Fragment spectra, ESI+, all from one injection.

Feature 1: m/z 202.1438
81.070	0.53 C6H9+
93.070	0.39 C7H9+
95.086	0.24 C7H11+
107.086	0.18 C8H11+ (loss of C2H9NO3)
121.101	0.99 C9H13+ (loss of CH7NO3)
123.117	0.36 C9H15+ (loss of CH5NO3)
125.060	0.17 C7H9O2+ (loss of C3H11NO)
131.086	0.19 C10H11+ (loss of H9NO3)
148.112	0.45 C10H14N+ (loss of 3 H2O)
149.096	0.61 C10H13O+ (loss of 2 H2O + NH3)
166.123	0.59 C10H16NO+ (loss of 2 H2O)
167.107	0.33 C10H15O2+ (loss of H2O + NH3)
184.133	0.54 C10H18NO2+ (loss of H2O)
202.144	1.00 C10H20NO3+ (precursor)
Interpretation: Ion C10H20NO3+, likely [M+H]+ of C10H19NO3; structure open. tR 177 s.

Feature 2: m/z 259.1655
83.086	0.04
100.112	1.00 C6H14N+
111.044	0.09 C6H7O2+
114.091	0.28 C6H12NO+
115.075	0.03
117.139	0.09 C6H17N2+
128.071	0.03
143.070	0.03
209.165	0.25
210.149	0.06
214.144	0.02
227.175	0.12
242.139	0.04
Interpretation: Ion formula C12H23N2O4+; adduct and structure open. tR 177 s.

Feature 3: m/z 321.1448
99.044	0.03 C5H7O2+
229.099	0.03
243.114	0.04 C14H15N2O2+ (loss of C2H6O3)
245.129	0.04 C14H17N2O2+ (loss of C2H4O3)
259.144	0.02 C15H19N2O2+ (loss of CH2O3)
261.124	0.10 C14H17N2O3+ (loss of C2H4O2)
271.108	0.04 C15H15N2O3+ (loss of CH6O2)
275.139	0.04 C15H19N2O3+ (loss of CH2O2)
277.155	0.04 C15H21N2O3+ (loss of CO2)
289.119	0.17 C15H17N2O4+ (loss of CH4O)
303.097	0.04
303.134	0.21 C16H19N2O4+ (loss of H2O)
304.120	0.03
321.145	1.00 C16H21N2O5+ (precursor)
Interpretation: Ion formula C16H21N2O5+; adduct and structure open. tR 180 s.

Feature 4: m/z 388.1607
89.060	1.00 C4H9O2+
133.086	0.68 C6H13O3+
177.112	0.18 C8H17O4+
261.113	0.12 C15H17O4+
289.108	0.21 C16H17O5+ (loss of CH9NO4)
307.082	0.13 C15H15O7+ (loss of C2H11NO2)
307.118	0.25 C16H19O6+ (loss of CH7NO3)
317.103	0.14 C17H17O6+ (loss of H9NO3)
325.130	0.13
335.113	0.32 C17H19O7+ (loss of 2 H2O + NH3)
353.087	0.18
353.124	0.41 C17H21O8+ (loss of H2O + NH3)
371.135	0.14 C17H23O9+ (loss of NH3)
371.228	0.26
Interpretation: Ion C17H26NO9+, likely [M+NH4]+ of C17H22O9; structure open. tR 181 s.

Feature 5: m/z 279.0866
111.044	0.52 C6H7O2+
147.092	0.08
149.060	0.07 C9H9O2+
163.075	0.08 C10H11O2+
191.070	0.22 C11H11O3+ (loss of C3H4O3)
193.050	0.07 C10H9O4+ (loss of C4H6O2)
203.118	0.07
219.065	0.67 C12H11O4+ (loss of C2H4O2)
221.045	0.34 C11H9O5+ (loss of C3H6O)
233.128	0.07
247.108	0.24
261.076	0.23 C14H13O5+ (loss of H2O)
261.124	0.17
279.087	1.00 C14H15O6+ (precursor)
Interpretation: Ion formula C14H15O6+; adduct and structure open. tR 187 s.

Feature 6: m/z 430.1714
89.060	0.77 C4H9O2+
133.086	0.63 C6H13O3+
155.034	0.45 C7H7O4+
187.097	0.63 C9H15O4+
201.040	0.50 C8H9O6+
239.149	0.90 C10H23O6+
331.119	0.53 C18H19O6+ (loss of CH9NO4)
349.091	0.41
349.130	0.59
359.112	0.47 C19H19O7+ (loss of H9NO3)
377.124	1.00 C19H21O8+ (loss of 2 H2O + NH3)
395.096	0.56
395.135	0.96 C19H23O9+ (loss of H2O + NH3)
413.152	0.43
Interpretation: Ion C19H28NO10+, likely [M+NH4]+ of C19H24O10; structure open. tR 188 s.

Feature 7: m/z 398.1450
161.045	0.40 C6H9O5+
266.088	0.58 C9H16NO8+
299.092	0.30 C17H15O5+ (loss of CH9NO4)
299.128	0.32
317.103	0.50 C17H17O6+ (loss of CH7NO3)
317.140	0.35
335.114	0.49 C17H19O7+ (loss of CH5NO2)
345.097	0.51 C18H17O7+ (loss of 2 H2O + NH3)
345.134	0.61
363.109	1.00 C18H19O8+ (loss of H2O + NH3)
363.146	0.64
380.132	0.44
381.122	0.91
381.160	0.50
Interpretation: Ion formula C18H24NO9+; adduct and structure open. tR 188 s.

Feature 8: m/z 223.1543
87.044	0.05 C4H7O2+
89.060	1.00 C4H9O2+
103.075	0.10 C5H11O2+
147.102	0.07 C7H15O3+ (loss of C3H8O2)
163.112	0.10
177.127	0.02
205.099	0.03
205.123	0.04
Interpretation: Ion C10H23O5+, likely [M+H]+ of C10H22O5; structure open. tR 188 s.
Structure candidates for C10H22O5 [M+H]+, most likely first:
- 0.08 CC(O)COC(C)COCCOCCO (in silico)
- 0.05 2-[2-[2-(2-hydroxyethoxy)ethoxy]propoxy]propan-1-ol, CC(CO)OCC(C)OCCOCCO
- 0.04 CC(O)COCC(C)OCCOCCO (in silico)
- 0.83 other

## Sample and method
Source given for the study: Ocean Environmental Samples
Instrument: Q Exactive
Study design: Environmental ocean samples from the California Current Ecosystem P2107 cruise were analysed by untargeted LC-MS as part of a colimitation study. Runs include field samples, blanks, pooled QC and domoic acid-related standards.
Sample metadata: method: Q Exactive
Data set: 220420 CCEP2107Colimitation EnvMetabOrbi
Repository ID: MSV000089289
